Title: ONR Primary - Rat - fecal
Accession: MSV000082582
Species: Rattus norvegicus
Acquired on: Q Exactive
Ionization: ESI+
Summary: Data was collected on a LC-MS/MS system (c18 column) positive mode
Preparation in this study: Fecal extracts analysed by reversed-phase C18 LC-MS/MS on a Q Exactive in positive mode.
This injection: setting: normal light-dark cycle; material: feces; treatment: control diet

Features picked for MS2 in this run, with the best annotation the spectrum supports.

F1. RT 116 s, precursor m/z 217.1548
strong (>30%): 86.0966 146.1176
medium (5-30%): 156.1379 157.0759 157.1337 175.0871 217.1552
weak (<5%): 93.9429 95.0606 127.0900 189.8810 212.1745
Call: Likely formula C10H20N2O3 ([M+H]+, ion C10H21N2O3+). Estimated probability 0.97.
Peak formulas, by exact mass: 86.0966 C5H12N+; 95.0606 C5H7N2+; 146.1176 C7H16NO2+; 156.1379 C9H18NO+; 157.1337 C8H17N2O+; 217.1552 precursor

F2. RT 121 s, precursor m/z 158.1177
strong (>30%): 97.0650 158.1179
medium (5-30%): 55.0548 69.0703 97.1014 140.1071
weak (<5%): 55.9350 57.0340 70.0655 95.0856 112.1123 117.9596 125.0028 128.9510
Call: Composition C8H16NO2+; not identified further. Estimated probability 1.00.
Peak formulas, by exact mass: 55.0548 C4H7+; 57.0340 C3H5O+; 69.0703 C5H9+; 70.0655 C4H8N+; 95.0856 C7H11+; 97.0650 C6H9O+; 97.1014 C7H13+; 112.1123 C7H14N+; 140.1071 C8H14NO+; 158.1179 precursor

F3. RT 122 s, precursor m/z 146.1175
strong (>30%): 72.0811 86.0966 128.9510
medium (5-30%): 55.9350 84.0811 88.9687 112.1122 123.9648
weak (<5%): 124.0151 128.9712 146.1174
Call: Composition C7H16NO2+; not identified further. Estimated probability 0.96.
Peak formulas, by exact mass: 72.0811 C4H10N+; 84.0811 C5H10N+; 86.0966 C5H12N+; 146.1174 precursor

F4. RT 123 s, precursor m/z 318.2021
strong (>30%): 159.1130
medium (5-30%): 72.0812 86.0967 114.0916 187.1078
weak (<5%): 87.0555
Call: Likely formula C14H27N3O5 ([M+H]+, ion C14H28N3O5+). Estimated probability 1.00.
Possible structures for C14H27N3O5 [M+H]+ (probability): 15% Ser-Val-Leu, CC(C)CC(NC(=O)C(NC(=O)C(N)CO)C(C)C)C(=O)O; 12% Ser-Val-Ile, CCC(C)C(NC(=O)C(NC(=O)C(N)CO)C(C)C)C(=O)O; 73% not listed
Peak formulas, by exact mass: 72.0812 C4H10N+; 86.0967 C5H12N+; 87.0555 C3H7N2O+; 114.0916 C6H12NO+; 159.1130 C7H15N2O2+; 187.1078 C8H15N2O3+

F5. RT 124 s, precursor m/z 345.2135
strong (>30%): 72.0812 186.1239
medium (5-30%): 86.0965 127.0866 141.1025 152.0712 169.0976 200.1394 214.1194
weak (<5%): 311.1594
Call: Likely formula C15H28N4O5 ([M+H]+, ion C15H29N4O5+). Estimated probability 0.97.
Possible structures for C15H28N4O5 [M+H]+ (probability): 11% Asn-Val-Ile, CCC(C)C(NC(=O)C(NC(=O)C(N)CC(N)=O)C(C)C)C(=O)O; 5% Asn-Val-Leu, CC(C)CC(NC(=O)C(NC(=O)C(N)CC(N)=O)C(C)C)C(=O)O; 84% not listed
Peak formulas, by exact mass: 72.0812 C4H10N+; 86.0965 C5H12N+; 127.0866 C6H11N2O+; 141.1025 C7H13N2O+; 152.0712 C8H10NO2+; 169.0976 C8H13N2O2+; 186.1239 C8H16N3O2+; 200.1394 C9H18N3O2+; 214.1194 C9H16N3O3+

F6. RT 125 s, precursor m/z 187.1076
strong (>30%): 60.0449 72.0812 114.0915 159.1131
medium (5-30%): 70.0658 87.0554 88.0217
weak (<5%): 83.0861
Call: Composition C8H15N2O3+; not identified further. Estimated probability 1.00.
Peak formulas, by exact mass: 60.0449 C2H6NO+; 70.0658 C4H8N+; 72.0812 C4H10N+; 83.0861 C6H11+; 87.0554 C3H7N2O+; 114.0915 C6H12NO+; 159.1131 C7H15N2O2+

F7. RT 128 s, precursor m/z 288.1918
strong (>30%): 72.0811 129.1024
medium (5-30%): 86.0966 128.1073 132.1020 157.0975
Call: Likely formula C13H25N3O4 ([M+H]+, ion C13H26N3O4+). Estimated probability 0.99.
Possible structures for C13H25N3O4 [M+H]+ (probability): 32% Gly-Val-Leu, CC(C)CC(NC(=O)C(NC(=O)CN)C(C)C)C(=O)O; 7% Gly-Val-Ile, CCC(C)C(NC(=O)C(NC(=O)CN)C(C)C)C(=O)O; 61% not listed
Peak formulas, by exact mass: 72.0811 C4H10N+; 86.0966 C5H12N+; 128.1073 C7H14NO+; 129.1024 C6H13N2O+; 132.1020 C6H14NO2+; 157.0975 C7H13N2O2+

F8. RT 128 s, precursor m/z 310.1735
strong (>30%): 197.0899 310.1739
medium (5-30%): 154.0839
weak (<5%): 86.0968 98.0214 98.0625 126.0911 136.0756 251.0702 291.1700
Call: Likely formula C13H25N3O4 ([M+Na]+, ion C13H25N3NaO4+). Estimated probability 0.95.
Peak formulas, by exact mass: 86.0968 C5H12N+; 98.0214 C2H5NNaO2+; 126.0911 C7H12NO+; 136.0756 C8H10NO+; 154.0839 C6H13NNaO2+; 197.0899 C7H14N2NaO3+; 310.1739 precursor

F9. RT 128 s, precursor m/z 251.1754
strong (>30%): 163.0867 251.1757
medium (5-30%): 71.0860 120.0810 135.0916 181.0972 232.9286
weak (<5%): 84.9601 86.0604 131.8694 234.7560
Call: Likely formula C14H22N2O2 ([M+H]+, ion C14H23N2O2+). Estimated probability 0.92.
Peak formulas, by exact mass: 71.0860 C5H11+; 86.0604 C4H8NO+; 120.0810 C8H10N+; 135.0916 C8H11N2+; 163.0867 C9H11N2O+; 181.0972 C9H13N2O2+; 251.1757 precursor

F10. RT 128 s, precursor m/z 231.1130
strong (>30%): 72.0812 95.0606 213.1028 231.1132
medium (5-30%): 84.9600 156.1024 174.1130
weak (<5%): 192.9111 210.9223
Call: Likely formula C13H14N2O2 ([M+H]+, ion C13H15N2O2+). Estimated probability 0.72.
Peak formulas, by exact mass: 72.0812 C4H10N+; 95.0606 C5H7N2+; 213.1028 C13H13N2O+; 231.1132 precursor

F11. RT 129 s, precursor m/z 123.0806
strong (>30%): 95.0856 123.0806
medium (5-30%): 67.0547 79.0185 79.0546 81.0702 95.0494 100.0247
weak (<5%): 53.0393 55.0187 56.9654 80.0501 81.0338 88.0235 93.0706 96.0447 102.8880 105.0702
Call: Composition C8H11O+; not identified further. Estimated probability 1.00.
Peak formulas, by exact mass: 53.0393 C4H5+; 55.0187 C3H3O+; 67.0547 C5H7+; 79.0185 C5H3O+; 79.0546 C6H7+; 81.0338 C5H5O+; 81.0702 C6H9+; 93.0706 C7H9+; 95.0494 C6H7O+; 95.0856 C7H11+; 105.0702 C8H9+; 123.0806 precursor

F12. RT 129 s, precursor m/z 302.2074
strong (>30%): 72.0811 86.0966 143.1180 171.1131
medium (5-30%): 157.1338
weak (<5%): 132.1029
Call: Likely formula C14H27N3O4 ([M+H]+, ion C14H28N3O4+). Estimated probability 1.00.
Possible structures for C14H27N3O4 [M+H]+ (probability): 18% Ala-Val-Ile, CCC(C)C(NC(=O)C(NC(=O)C(C)N)C(C)C)C(=O)O; 12% Ala-Val-Leu, CC(C)CC(NC(=O)C(NC(=O)C(C)N)C(C)C)C(=O)O; 70% not listed
Peak formulas, by exact mass: 72.0811 C4H10N+; 86.0966 C5H12N+; 132.1029 C6H14NO2+; 143.1180 C7H15N2O+; 157.1338 C8H17N2O+; 171.1131 C8H15N2O2+
